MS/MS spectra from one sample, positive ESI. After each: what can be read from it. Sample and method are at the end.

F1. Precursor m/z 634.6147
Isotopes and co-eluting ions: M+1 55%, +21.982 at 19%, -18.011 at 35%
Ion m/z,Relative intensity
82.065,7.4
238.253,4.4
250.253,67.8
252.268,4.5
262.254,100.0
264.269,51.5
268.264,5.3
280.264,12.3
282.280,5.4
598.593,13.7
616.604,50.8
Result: ceramide; Cer 41:2;O2; C41H79NO3; [M+H]+. Only the total of carbons and double bonds is known. Eluted at 581 s. Energy setting: 35.
Peak assignments: 616.604 C41H78NO2+ | 598.593 C41H76NO+ | 282.280 C18H36NO+ | 280.264 C18H34NO+ | 268.264 C17H34NO+ | 264.269 C18H34N+ | 262.254 C18H32N+ | 252.268 C17H34N+ | 250.253 C17H32N+ | 238.253 C16H32N+ | 82.065 C5H8N+

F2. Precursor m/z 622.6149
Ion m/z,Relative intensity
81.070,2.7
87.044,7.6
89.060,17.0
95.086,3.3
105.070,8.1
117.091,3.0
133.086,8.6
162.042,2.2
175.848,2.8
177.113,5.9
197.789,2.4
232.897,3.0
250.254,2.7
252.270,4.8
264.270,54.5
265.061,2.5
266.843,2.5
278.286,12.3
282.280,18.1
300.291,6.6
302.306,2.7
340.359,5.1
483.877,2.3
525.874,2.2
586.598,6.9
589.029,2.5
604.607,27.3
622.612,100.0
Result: [M+H]+ of Cer 40:1;O2, C40H79NO3. Eluted at 587 s. Energy setting: 35.
Peak assignments: 622.612 C40H80NO3+ precursor | 340.359 C22H46NO+ | 302.306 C18H40NO2+ | 300.291 C18H38NO2+ | 282.280 C18H36NO+ | 264.270 C18H34N+ | 250.254 C17H32N+ | 117.091 C6H13O2+ | 105.070 C8H9+ | 95.086 C7H11+ | 87.044 C4H7O2+ | 81.070 C6H9+

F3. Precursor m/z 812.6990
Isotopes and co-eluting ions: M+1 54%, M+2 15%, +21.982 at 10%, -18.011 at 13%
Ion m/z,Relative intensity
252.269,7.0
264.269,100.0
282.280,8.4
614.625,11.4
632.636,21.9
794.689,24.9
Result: Lipid: HexCer 18:1;O2/24:0 (C48H93NO8, [M+H]+). Eluted at 588 s. Energy setting: 35.
Peak assignments: 794.689 C48H92NO7+ | 632.636 C42H82NO2+ | 614.625 C42H80NO+ | 282.280 C18H36NO+ | 264.269 C18H34N+ | 252.269 C17H34N+

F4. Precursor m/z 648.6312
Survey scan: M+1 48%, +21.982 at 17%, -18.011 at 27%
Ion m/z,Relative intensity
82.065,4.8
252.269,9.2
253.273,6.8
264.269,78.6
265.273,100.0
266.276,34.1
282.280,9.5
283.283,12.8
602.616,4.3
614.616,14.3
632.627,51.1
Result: Fragments are those of a ceramide. Mass fits Cer 18:1;O2/24:1, C42H81NO3, as [M+H]+. Eluted at 592 s. Energy setting: 35.
Peak assignments: 282.280 C18H36NO+ | 264.269 C18H34N+ | 252.269 C17H34N+ | 82.065 C5H8N+

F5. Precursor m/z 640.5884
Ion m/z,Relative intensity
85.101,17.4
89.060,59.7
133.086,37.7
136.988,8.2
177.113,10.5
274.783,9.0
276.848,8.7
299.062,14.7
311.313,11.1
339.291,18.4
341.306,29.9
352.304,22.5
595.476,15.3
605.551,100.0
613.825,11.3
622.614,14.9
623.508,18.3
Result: C39H78NO5+; most likely C39H74O5 as [M+NH4]+. No structure assigned. Class: Glycerolipids. Eluted at 585 s. Energy setting: 35.
Peak assignments: 605.551 C39H73O4+ | 341.306 C21H41O3+ | 339.291 C21H39O3+ | 85.101 C6H13+

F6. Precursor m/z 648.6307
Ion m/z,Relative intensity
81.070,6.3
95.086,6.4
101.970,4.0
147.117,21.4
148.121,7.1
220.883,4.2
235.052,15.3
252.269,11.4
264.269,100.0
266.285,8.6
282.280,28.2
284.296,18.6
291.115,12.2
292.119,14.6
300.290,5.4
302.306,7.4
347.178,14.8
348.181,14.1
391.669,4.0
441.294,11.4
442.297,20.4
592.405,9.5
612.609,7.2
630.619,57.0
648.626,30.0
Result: C42H82NO3+; most likely C42H81NO3 as [M+H]+. No structure assigned. Class: Sphingolipids. Eluted at 586 s. Energy setting: 35.
Peak assignments: 648.626 C42H82NO3+ precursor | 630.619 C42H80NO2+ | 612.609 C42H78NO+ | 302.306 C18H40NO2+ | 300.290 C18H38NO2+ | 284.296 C18H38NO+ | 282.280 C18H36NO+ | 266.285 C18H36N+ | 264.269 C18H34N+ | 252.269 C17H34N+ | 147.117 C11H15+ | 95.086 C7H11+ | 81.070 C6H9+

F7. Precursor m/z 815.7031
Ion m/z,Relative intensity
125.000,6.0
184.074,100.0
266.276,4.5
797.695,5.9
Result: C47H96N2O6P+; most likely C47H95N2O6P as [M+H]+. No structure assigned. Class: Sphingolipids. Eluted at 588 s. Energy setting: 35.
Peak assignments: 184.074 C5H15NO4P+ | 125.000 C2H6O4P+

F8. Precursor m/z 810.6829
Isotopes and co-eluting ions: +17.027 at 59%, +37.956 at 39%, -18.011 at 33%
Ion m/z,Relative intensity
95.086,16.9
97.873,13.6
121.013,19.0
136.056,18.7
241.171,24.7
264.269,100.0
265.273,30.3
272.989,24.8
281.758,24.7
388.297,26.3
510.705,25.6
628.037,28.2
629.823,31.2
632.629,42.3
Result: Head-group and chain ions give hexosylceramide: HexCer 18:1;O2/24:1, C48H91NO8, [M+H]+. Double-bond positions are not determined. Eluted at 585 s. Energy setting: 35.
Peak assignments: 388.297 C25H40O3+• | 264.269 C18H34N+ | 121.013 C3H5O5+ | 95.086 C7H11+

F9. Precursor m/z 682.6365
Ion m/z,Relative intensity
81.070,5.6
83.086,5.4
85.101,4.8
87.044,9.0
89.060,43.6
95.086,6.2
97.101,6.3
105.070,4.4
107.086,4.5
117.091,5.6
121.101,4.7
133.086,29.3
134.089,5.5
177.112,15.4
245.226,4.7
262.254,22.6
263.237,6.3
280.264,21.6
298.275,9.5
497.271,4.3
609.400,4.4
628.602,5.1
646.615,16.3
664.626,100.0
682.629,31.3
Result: C42H84NO5+; most likely C42H83NO5 as [M+H]+. No structure assigned. Class: Sphingolipids. Eluted at 581 s. Energy setting: 35.
Peak assignments: 682.629 C42H84NO5+ precursor | 664.626 C42H82NO4+ | 646.615 C42H80NO3+ | 628.602 C42H78NO2+ | 298.275 C18H36NO2+ | 280.264 C18H34NO+ | 263.237 C18H31O+ | 262.254 C18H32N+ | 245.226 C18H29+ | 121.101 C9H13+ | 117.091 C6H13O2+ | 107.086 C8H11+ | 105.070 C8H9+ | 97.101 C7H13+ | 95.086 C7H11+ | 87.044 C4H7O2+ | 85.101 C6H13+ | 83.086 C6H11+ | 81.070 C6H9+

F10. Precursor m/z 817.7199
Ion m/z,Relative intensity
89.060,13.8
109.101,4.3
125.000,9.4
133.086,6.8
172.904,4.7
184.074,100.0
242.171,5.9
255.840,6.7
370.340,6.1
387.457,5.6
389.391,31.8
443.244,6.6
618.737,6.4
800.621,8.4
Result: Level 3: SM 42:0;O2 | C47H97N2O6P | [M+H]+. Eluted at 588 s. Energy setting: 35.
Peak assignments: 184.074 C5H15NO4P+ | 125.000 C2H6O4P+ | 109.101 C8H13+

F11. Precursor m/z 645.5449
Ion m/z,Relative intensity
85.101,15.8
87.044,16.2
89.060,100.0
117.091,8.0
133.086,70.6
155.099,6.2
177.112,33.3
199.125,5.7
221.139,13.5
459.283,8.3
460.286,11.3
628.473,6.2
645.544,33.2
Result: Best ion formula, uncertain: C39H74NaO5+. Eluted at 587 s. Energy setting: 35.
Peak assignments: 645.544 C39H74NaO5+ precursor | 117.091 C6H13O2+ | 87.044 C4H7O2+ | 85.101 C6H13+

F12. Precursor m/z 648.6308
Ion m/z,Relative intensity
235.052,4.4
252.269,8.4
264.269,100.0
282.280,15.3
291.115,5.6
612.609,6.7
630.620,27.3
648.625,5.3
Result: Composition C42H82NO3+; not identified further. Class: Sphingolipids. Eluted at 590 s. Energy setting: 35.
Peak assignments: 648.625 C42H82NO3+ precursor | 630.620 C42H80NO2+ | 612.609 C42H78NO+ | 282.280 C18H36NO+ | 264.269 C18H34N+ | 252.269 C17H34N+

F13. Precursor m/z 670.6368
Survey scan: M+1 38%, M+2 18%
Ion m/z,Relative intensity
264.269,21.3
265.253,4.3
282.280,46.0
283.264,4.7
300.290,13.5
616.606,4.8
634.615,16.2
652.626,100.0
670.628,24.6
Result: C41H84NO5+; most likely C41H83NO5 as [M+H]+. No structure assigned. Eluted at 584 s. Energy setting: 35.
Peak assignments: 670.628 C41H84NO5+ precursor | 652.626 C41H82NO4+ | 634.615 C41H80NO3+ | 300.290 C18H38NO2+ | 283.264 C18H35O2+ | 282.280 C18H36NO+ | 265.253 C18H33O+ | 264.269 C18H34N+

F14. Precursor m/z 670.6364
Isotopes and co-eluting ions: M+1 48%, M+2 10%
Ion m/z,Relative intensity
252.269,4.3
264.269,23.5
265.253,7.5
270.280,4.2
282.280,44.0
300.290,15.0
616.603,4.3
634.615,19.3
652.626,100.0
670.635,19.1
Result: C41H84NO5+; most likely C41H83NO5 as [M+H]+. No structure assigned. Eluted at 581 s. Energy setting: 35.
Peak assignments: 670.635 C41H84NO5+ precursor | 652.626 C41H82NO4+ | 634.615 C41H80NO3+ | 616.603 C41H78NO2+ | 300.290 C18H38NO2+ | 282.280 C18H36NO+ | 270.280 C17H36NO+ | 265.253 C18H33O+ | 264.269 C18H34N+ | 252.269 C17H34N+

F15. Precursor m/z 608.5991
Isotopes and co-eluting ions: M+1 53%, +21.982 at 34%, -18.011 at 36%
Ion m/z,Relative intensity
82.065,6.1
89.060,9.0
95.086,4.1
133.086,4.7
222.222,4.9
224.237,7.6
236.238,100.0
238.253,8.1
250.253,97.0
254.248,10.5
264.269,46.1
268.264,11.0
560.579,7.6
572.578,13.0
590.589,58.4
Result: [M+H]+ of Cer 39:1;O2, C39H77NO3 (rule-based lipid annotation). Eluted at 580 s. Energy setting: 35.
Peak assignments: 590.589 C39H76NO2+ | 572.578 C39H74NO+ | 560.579 C38H74NO+ | 268.264 C17H34NO+ | 264.269 C18H34N+ | 254.248 C16H32NO+ | 250.253 C17H32N+ | 238.253 C16H32N+ | 236.238 C16H30N+ | 224.237 C15H30N+ | 222.222 C15H28N+ | 95.086 C7H11+ | 82.065 C5H8N+

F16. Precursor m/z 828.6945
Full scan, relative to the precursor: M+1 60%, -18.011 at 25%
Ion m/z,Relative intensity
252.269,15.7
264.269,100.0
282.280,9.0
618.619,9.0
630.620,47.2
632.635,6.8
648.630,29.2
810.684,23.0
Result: C48H94NO9+; most likely C48H93NO9 as [M+H]+. No structure assigned. Class: Sphingolipids. Eluted at 585 s. Energy setting: 35.
Peak assignments: 810.684 C48H92NO8+ | 648.630 C42H82NO3+ | 632.635 C42H82NO2+ | 630.620 C42H80NO2+ | 618.619 C41H80NO2+ | 282.280 C18H36NO+ | 264.269 C18H34N+ | 252.269 C17H34N+

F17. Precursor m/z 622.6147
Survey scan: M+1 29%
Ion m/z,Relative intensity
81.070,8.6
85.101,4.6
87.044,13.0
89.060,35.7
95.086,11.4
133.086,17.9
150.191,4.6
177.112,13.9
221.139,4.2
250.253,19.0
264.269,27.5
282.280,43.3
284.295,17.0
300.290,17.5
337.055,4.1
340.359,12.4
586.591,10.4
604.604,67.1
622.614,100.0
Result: [M+H]+ of Cer 40:1;O2, C40H79NO3 (rule-based lipid annotation). Only the total of carbons and double bonds is known. Eluted at 584 s. Energy setting: 35.
Peak assignments: 622.614 C40H80NO3+ precursor | 604.604 C40H78NO2+ | 586.591 C40H76NO+ | 340.359 C22H46NO+ | 300.290 C18H38NO2+ | 284.295 C18H38NO+ | 282.280 C18H36NO+ | 264.269 C18H34N+ | 250.253 C17H32N+ | 95.086 C7H11+ | 87.044 C4H7O2+ | 85.101 C6H13+ | 81.070 C6H9+

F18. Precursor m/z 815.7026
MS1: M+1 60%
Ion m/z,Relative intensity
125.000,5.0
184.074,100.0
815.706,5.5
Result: C47H96N2O6P+; most likely C47H95N2O6P as [M+H]+. No structure assigned. Class: Sphingolipids. Eluted at 585 s. Energy setting: 35.
Peak assignments: 815.706 C47H96N2O6P+ precursor | 184.074 C5H15NO4P+ | 125.000 C2H6O4P+

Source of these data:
Organism or sample type: Homo sapiens
MS platform: Obitrap ID-X Tribrid
Clinical group: deceased body donor
Material: tibial bone
Time: 219 days post-mortem
Decomposition stage: Skeletonised
Method: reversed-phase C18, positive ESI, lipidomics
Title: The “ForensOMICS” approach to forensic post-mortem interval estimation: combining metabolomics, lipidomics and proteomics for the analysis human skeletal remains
